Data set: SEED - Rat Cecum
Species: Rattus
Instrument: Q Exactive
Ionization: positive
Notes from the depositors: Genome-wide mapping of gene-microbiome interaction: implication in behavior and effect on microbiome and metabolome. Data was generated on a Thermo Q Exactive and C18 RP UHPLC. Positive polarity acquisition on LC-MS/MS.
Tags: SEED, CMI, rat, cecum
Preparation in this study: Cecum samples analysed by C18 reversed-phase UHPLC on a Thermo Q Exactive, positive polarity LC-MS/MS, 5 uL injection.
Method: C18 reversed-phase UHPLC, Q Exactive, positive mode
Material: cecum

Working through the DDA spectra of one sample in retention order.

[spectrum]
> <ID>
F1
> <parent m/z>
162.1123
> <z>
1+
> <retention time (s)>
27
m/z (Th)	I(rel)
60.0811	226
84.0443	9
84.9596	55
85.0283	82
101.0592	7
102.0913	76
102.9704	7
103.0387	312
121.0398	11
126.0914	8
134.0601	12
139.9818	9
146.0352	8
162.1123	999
Composition C7H16NO3+; not identified further. Confidence 1.00.
Peak assignments: m/z 162.1123 C7H16NO3+ precursor | m/z 103.0387 C4H7O3+ loss of C3H9N | m/z 102.0913 C5H12NO+ loss of C2H4O2 | m/z 85.0283 C4H5O2+ loss of C3H11NO | m/z 60.0811 C3H10N+

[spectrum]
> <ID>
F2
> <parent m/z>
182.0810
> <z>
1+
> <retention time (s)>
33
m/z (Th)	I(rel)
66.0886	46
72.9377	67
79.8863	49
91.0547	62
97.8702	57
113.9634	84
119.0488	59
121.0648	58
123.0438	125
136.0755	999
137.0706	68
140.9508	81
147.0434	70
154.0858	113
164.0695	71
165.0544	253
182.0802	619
Formula C9H11NO3, ion [M+H]+. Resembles Tyrosine (NC(Cc1ccc(O)cc1)C(=O)O) but not peak for peak; possibly an isomer. (Organic acids and derivatives > Carboxylic acids and derivatives).
Peak assignments: m/z 182.0802 C9H12NO3+ precursor | m/z 165.0544 C9H9O3+ loss of NH3 | m/z 147.0434 C9H7O2+ loss of H2O + NH3 | m/z 136.0755 C8H10NO+ loss of CH2O2 | m/z 123.0438 C7H7O2+ loss of C2H5NO | m/z 121.0648 C8H9O+ loss of CH3NO2 | m/z 119.0488 C8H7O+ loss of CH5NO2 | m/z 91.0547 C7H7+ loss of C2H5NO3

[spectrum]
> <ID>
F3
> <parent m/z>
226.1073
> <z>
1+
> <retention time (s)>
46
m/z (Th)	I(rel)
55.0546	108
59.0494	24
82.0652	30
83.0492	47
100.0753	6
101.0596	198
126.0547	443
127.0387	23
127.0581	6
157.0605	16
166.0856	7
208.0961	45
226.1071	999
Tentative composition C11H16NO4+. Confidence 0.63.
Chance of each structure for C11H15NO4 [M+H]+: 5-(3-hydroxy-2-methyl-4-oxo-1-pyridinyl)pentanoic acid, Cc1c(O)c(=O)ccn1CCCCC(=O)O (35%) | something else (65%)
Peak assignments: m/z 226.1071 C11H16NO4+ precursor | m/z 208.0961 C11H14NO3+ loss of H2O | m/z 127.0387 C6H7O3+ loss of C5H9NO | m/z 126.0547 C6H8NO2+ | m/z 101.0596 C5H9O2+ | m/z 83.0492 C5H7O+ | m/z 82.0652 C5H8N+ | m/z 59.0494 C3H7O+ | m/z 55.0546 C4H7+

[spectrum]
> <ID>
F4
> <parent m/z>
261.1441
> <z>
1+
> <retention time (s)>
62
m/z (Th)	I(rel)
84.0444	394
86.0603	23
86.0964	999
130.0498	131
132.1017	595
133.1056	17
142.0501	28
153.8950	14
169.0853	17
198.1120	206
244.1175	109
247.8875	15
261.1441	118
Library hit: gamma-Glutamylleucine; C11H20N2O5; [M+H]+; CC(C)CC(NC(=O)CCC(N)C(=O)O)C(=O)O. Regioisomers cannot be ruled out by MS2.
Peak assignments: m/z 261.1441 C11H21N2O5+ precursor | m/z 244.1175 C11H18NO5+ loss of NH3 | m/z 198.1120 C10H16NO3+ loss of CH5NO2 | m/z 169.0853 C9H13O3+ loss of C2H8N2O2 | m/z 142.0501 C6H8NO3+ | m/z 132.1017 C6H14NO2+ | m/z 130.0498 C5H8NO3+ | m/z 86.0964 C5H12N+ | m/z 86.0603 C4H8NO+ | m/z 84.0444 C4H6NO+

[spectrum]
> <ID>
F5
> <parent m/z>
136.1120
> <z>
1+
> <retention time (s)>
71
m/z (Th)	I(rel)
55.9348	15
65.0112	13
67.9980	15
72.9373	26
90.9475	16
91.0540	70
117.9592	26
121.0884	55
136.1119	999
Composition C9H14N+; not identified further. Confidence 1.00.
Peak assignments: m/z 136.1119 C9H14N+ precursor | m/z 121.0884 C8H11N+• | m/z 91.0540 C7H7+ loss of C2H7N

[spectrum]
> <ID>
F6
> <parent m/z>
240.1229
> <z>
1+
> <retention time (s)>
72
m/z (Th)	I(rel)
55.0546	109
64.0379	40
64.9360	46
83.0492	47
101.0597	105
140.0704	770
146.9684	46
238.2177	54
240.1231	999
Composition C12H18NO4+; not identified further. Confidence 0.99.
Chance of each structure for C12H17NO4 [M+H]+: CCc1c(O)c(=O)ccn1CCCCC(=O)O (in silico) (17%) | something else (83%)
Peak assignments: m/z 240.1231 C12H18NO4+ precursor | m/z 140.0704 C7H10NO2+ | m/z 101.0597 C5H9O2+ | m/z 83.0492 C5H7O+ | m/z 55.0546 C4H7+

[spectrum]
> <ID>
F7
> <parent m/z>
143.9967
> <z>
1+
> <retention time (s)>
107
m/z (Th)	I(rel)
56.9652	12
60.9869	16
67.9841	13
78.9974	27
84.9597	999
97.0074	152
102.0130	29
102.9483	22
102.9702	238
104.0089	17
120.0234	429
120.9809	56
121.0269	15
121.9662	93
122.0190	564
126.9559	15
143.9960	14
Not annotated.

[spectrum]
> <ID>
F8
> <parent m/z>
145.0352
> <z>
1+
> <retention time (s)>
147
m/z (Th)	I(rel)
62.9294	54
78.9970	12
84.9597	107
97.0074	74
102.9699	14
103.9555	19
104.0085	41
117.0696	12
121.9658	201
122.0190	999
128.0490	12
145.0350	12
No confident match or formula.

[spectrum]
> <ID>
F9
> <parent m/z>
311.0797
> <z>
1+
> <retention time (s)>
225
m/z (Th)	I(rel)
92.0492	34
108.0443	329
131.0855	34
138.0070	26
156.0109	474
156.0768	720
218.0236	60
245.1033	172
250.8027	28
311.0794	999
Level 2: Sulfadimethoxine | C12H14N4O4S | [M+H]+ | COc1cc(NS(=O)(=O)c2ccc(N)cc2)nc(OC)n1. Class: Benzenoids > Benzene and substituted derivatives.
Peak assignments: m/z 311.0794 C12H15N4O4S+ precursor | m/z 245.1033 C12H13N4O2+ loss of H2O2S | m/z 218.0236 C6H8N3O4S+ from *S(=O)(=O)Nc1cc(OC)nc(OC)n1 | m/z 156.0768 C6H10N3O2+ from *Nc1cc(OC)nc(OC)n1 | m/z 156.0109 C6H6NO2S+ from *S(=O)(=O)c1ccc(N)cc1 | m/z 108.0443 C6H6NO+

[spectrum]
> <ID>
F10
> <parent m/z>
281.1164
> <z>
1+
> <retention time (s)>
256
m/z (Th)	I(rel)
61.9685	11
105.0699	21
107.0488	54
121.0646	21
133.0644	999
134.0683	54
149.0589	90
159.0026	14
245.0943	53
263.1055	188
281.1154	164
Composition C18H17O3+; not identified further. Class: Furanoid lignans. Confidence 0.98.
Peak assignments: m/z 281.1154 C18H17O3+ precursor | m/z 263.1055 C18H15O2+ loss of H2O | m/z 149.0589 C9H9O2+ | m/z 133.0644 C9H9O+ | m/z 107.0488 C7H7O+

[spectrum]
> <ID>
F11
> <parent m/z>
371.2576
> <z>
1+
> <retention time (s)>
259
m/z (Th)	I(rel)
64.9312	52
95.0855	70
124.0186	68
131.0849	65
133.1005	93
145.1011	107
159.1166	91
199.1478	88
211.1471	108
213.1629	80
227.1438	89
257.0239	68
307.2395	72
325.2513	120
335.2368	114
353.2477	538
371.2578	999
Composition C24H35O3+; not identified further. Class: Steroids and steroid derivatives. Confidence 1.00.
Chance of each structure: 3,12-Diketocholanic acid, CC(CCC(=O)O)C1CCC2C3CCC4CC(=O)CCC4(C)C3CC(=O)C12C as [M+H-H2O]+ (23%) | 3-alpha-7-beta-12-keto, CC(CCC(=O)O)C1CCC2C3C(O)CC4CC(O)CCC4(C)C3CC(=O)C12C as [M+H-2H2O]+ (10%) | 3alpha,12beta-Dihydroxy-11-oxo-5beta-cholan-24-oic Acid, CC(CCC(=O)O)C1CCC2C3CCC4CC(O)CCC4(C)C3C(=O)C(O)C12C as [M+H-2H2O]+ (6%) | CC(CCC(=O)O)C1CCC2C3CCC4CC(O)CC(=O)C4(C)C3CC(O)C12C as [M+H-2H2O]+ (3%) | something else (58%)
Peak assignments: m/z 371.2578 C24H35O3+ precursor | m/z 353.2477 C24H33O2+ loss of H2O | m/z 335.2368 C24H31O+ loss of 2 H2O | m/z 325.2513 C23H33O+ loss of CH2O2 | m/z 213.1629 C16H21+ | m/z 211.1471 C16H19+ | m/z 199.1478 C15H19+ | m/z 159.1166 C12H15+ | m/z 145.1011 C11H13+ | m/z 133.1005 C10H13+ | m/z 131.0849 C10H11+ | m/z 95.0855 C7H11+

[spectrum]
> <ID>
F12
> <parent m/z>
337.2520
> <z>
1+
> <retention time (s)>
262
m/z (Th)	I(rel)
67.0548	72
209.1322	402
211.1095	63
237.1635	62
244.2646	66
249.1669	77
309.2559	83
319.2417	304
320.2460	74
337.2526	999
Composition C24H33O+; not identified further. Confidence 0.91.
Chance of each structure for C24H32O [M+H]+: CCCCCC1OC(c2ccccc2)=C2CC(C)=C(C)CC23CCC13 (10%) | CCCCCC1=CC=C(CCCCC)C2C3OC(c4ccccc43)C12 (7%) | CCCCCC1=CC2C3OC(c4ccccc43)C2C(CCCCC)=C1 (7%) | CCC1CCC2C1(C)CC=C1C=C3C(C)=C(C)C=CC34CC(C)C12O4 (5%) | something else (71%)
Peak assignments: m/z 337.2526 C24H33O+ precursor | m/z 319.2417 C24H31+ loss of H2O | m/z 309.2559 C23H33+ loss of CO | m/z 237.1635 C18H21+ | m/z 209.1322 C16H17+ | m/z 67.0548 C5H7+
